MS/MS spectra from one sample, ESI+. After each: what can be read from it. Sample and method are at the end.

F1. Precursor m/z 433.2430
97.1013=12 = C7H13+
107.0863=3
125.0949=27 = C8H13O+
126.1019=4
143.1057=4 = C8H15O2+
171.1014=30 = C9H15O3+
189.1123=15 = C9H17O4+
217.1417=4 = C11H21O4+
227.1277=45 = C12H19O4+
228.1306=13
245.1388=100 = C12H21O5+
246.1403=11
397.2234=15 = C21H33O7+
398.2256=7
415.2330=43 = C21H35O8+
416.2350=15
Annotation: Best ion formula, uncertain: C21H37O9+. Retention 4.4 min.

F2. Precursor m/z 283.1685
78.0477=9
101.0552=9
107.0481=100 = C7H7O+
108.0456=10
108.0572=11 = C7H8O+•
121.0613=10
133.0664=16
134.0665=10
135.1181=11
137.0987=9
147.0766=17
148.0839=9
150.0726=9
189.1272=33 = C13H17O+
202.1069=10
220.1675=9
242.1613=13
259.0869=9
261.0520=9
264.1154=9
273.1204=10
283.1659=42 = C19H23O2+ precursor
Annotation: Composition C19H23O2+; not identified further. Retention 4.5 min.

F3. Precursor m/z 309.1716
81.0695=7 = C6H9+
83.0862=10 = C6H11+
85.0744=5
85.0999=7 = C6H13+
89.9140=5
95.0853=47 = C7H11+
97.1019=10 = C7H13+
109.1010=39 = C8H13+
110.1035=8
123.0937=6
123.1148=11
163.1476=5 = C12H19+
165.1654=9
183.1736=100 = C12H23O+
183.2114=9 = C13H27+
184.1752=20
195.1395=5
252.1646=5
261.2832=5
291.1857=8
293.2657=5
307.2708=5
Annotation: Likely formula C14H28O5S ([M+H]+, ion C14H29O5S+). Retention 5.1 min.
Chance of each structure for C14H28O5S [M+H]+: 2-dodecanoyloxyethanesulfonic acid, CCCCCCCCCCCC(=O)OCCS(=O)(=O)O, p=0.43 | other, p=0.57

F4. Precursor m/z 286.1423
97.0981=4
115.0574=4
125.0645=5
126.0356=4
129.0867=6
135.0464=6
143.0410=5
155.0643=5
171.0399=11
173.0560=5
185.0191=4
201.0542=59 = C12H9O3+
202.0586=13
203.0561=8
213.8017=5
218.1164=4 = C13H16NO2+
222.2092=5
229.1625=4
249.1804=4
267.1901=6
268.2139=5
286.1431=100 = C17H20NO3+ precursor
Annotation: Composition C17H20NO3+; not identified further. Likely class: Benzodioxoles. Retention 5.2 min.

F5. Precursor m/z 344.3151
95.0855=10 = C7H11+
97.1013=6 = C7H13+
109.1015=9 = C8H13+
112.0753=5 = C6H10NO+
124.1214=4
225.2162=11
240.2355=7
253.1962=4
276.2653=9
278.2832=20 = C19H36N+
288.2661=5
290.2823=5 = C20H36N+
291.2622=7
291.2937=5
306.2771=15
308.2945=100 = C20H38NO+
309.2943=18
310.2920=7
326.3026=29 = C20H40NO2+
327.3058=7
342.2733=4
344.3145=13 = C20H42NO3+ precursor
Annotation: Likely formula C20H41NO3 ([M+H]+, ion C20H42NO3+). Retention 5.6 min.

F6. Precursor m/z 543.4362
90.0548=39 = C3H8NO2+
91.0585=5
177.1106=3
183.1735=4 = C12H23O+
272.2211=100 = C15H30NO3+
273.2250=31
274.2305=6
Annotation: Composition C30H59N2O6+; not identified further. Likely class: Carboxylic acids and derivatives. Retention 5.9 min.

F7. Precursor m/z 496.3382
104.1070=30 = C5H14NO+
105.1114=9
166.0647=6 = C12H8N+
184.0725=100 = C5H15NO4P+
185.0748=4
217.1583=3
227.1959=3
258.1113=6
313.2656=8
314.2728=4
393.1639=5
448.2691=3
478.3199=8
479.3320=4
496.3398=79 = C24H51NO7P+ precursor
Annotation: LPC 16:0, C24H50NO7P, [M+H]+; lysophosphatidylcholine by its class-specific fragments. Retention 6.0 min.

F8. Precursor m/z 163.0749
105.0332=43 = C7H5O+
106.0394=4
106.8903=3
135.0466=4
163.0747=100 = C10H11O2+ precursor
Annotation: Likely formula C10H10O2 ([M+H]+, ion C10H11O2+). Retention 6.2 min.
Chance of each structure for C10H10O2 [M+H]+: Allyl benzoate, C=CCOC(=O)c1ccccc1, p=0.25 | 1-(7-methoxycyclohepta-1,3,4,6-tetraen-1-yl)ethanone, COC1=CC=C=CC=C1C(C)=O, p=0.12 | Benzoylacetone, CC(=O)CC(=O)c1ccccc1, p=0.12 | other, p=0.51

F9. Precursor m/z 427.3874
95.0890=4
104.0724=5
129.0596=4
133.0912=5
181.1513=4
183.0694=4
183.1312=4
193.1177=4
221.1125=4
232.1302=4
239.1208=5
309.2765=15 = C20H37O2+
322.2983=4
323.1304=4
324.1997=4
324.3253=100 = C21H42NO+
325.1226=4
325.3262=18
326.3302=12
367.1747=4
425.2833=5
427.3868=17 = C25H51N2O3+ precursor
Annotation: Likely formula C25H50N2O3 ([M+H]+, ion C25H51N2O3+). Likely class: Carboxylic acids and derivatives. Retention 6.6 min.
Chance of each structure for C25H50N2O3 [M+H]+: carboxymethyl-dimethyl-[3-(octadecanoylamino)propyl]azanium, CCCCCCCCCCCCCCCCCC(=O)NCCC[N+](C)(C)CC(=O)[O-], p=0.47 | CC(C)CCCCCCCCCCCCCCC(=O)NCCC[N+](C)(C)CC(=O)[O-], p=0.11 | other, p=0.42

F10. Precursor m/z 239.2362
81.0706=25 = C6H9+
83.0856=64 = C6H11+
85.1016=100 = C6H13+
86.0988=11
95.0848=97 = C7H11+
96.0849=17
97.1015=11 = C7H13+
99.0845=13
99.1150=16
99.1340=11
109.1018=74 = C8H13+
110.1024=20
111.1182=25
113.1299=16
123.1165=34 = C9H15+
129.1205=11
137.1315=15 = C10H17+
151.1465=14
158.9850=12
199.1083=12
221.2252=17 = C16H29+
239.2353=37 = C16H31O+ precursor
Annotation: Composition C16H31O+; not identified further. Likely class: Fatty Acyls. Retention 7.8 min.

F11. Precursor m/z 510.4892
109.1007=17 = C8H13+
118.9672=19
161.1355=19
175.9648=17
183.0749=19
211.1996=20
214.2207=17
236.2389=43
246.1311=19
250.2481=47
251.2547=18
252.2652=41
254.2515=25
255.2236=18
264.2700=78
270.2433=20 = C16H32NO2+
282.2773=35 = C18H36NO+
292.2985=20 = C20H38N+
336.7975=17
475.4714=22
492.4778=100 = C32H62NO2+
493.4814=53
Annotation: [M+H]+ of Cer 32:1;O2, C32H63NO3 (rule-based lipid annotation). Only the total of carbons and double bonds is known. Retention 9.5 min.

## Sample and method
Sample origin: Homo sapiens
Acquired on: maXis
Run details: clinical group: healthy; extract: ethanol-water (1:1); material: skin swab, middle finger; method: C18 reverse phase, ESI positive, maXis Impact HD
Data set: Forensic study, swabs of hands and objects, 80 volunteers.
